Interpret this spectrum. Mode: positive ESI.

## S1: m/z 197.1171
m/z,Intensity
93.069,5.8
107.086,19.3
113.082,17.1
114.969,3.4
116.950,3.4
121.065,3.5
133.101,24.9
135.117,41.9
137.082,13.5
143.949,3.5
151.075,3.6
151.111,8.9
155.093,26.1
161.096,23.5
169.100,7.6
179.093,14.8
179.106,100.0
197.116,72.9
Formula C11H16O3, ion [M+H]+. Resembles Loliolide (CC1(C)CC(O)CC2(C)OC(=O)C=C12) but not peak for peak; possibly an isomer. Compound class: Organoheterocyclic compounds / Benzofurans. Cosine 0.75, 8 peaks. Retention time: 0.0 min.
Peak assignments: 93.069 C7H9+; 107.086 C8H11+; 121.065 C8H9O+; 133.101 C10H13+; 135.117 C10H15+; 151.075 C9H11O2+; 151.111 C10H15O+; 161.096 C11H13O+; 179.106 C11H15O2+; 197.116 C11H17O3+ (precursor)

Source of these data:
Source given for the study: environmental samples
Mass spectrometer: Q Exactive
Preparation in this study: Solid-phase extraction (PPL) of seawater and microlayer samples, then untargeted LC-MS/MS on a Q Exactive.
Sample: setting: seaspray mesocosm; material: filter; extract: solid-phase extraction (PPL)
Title: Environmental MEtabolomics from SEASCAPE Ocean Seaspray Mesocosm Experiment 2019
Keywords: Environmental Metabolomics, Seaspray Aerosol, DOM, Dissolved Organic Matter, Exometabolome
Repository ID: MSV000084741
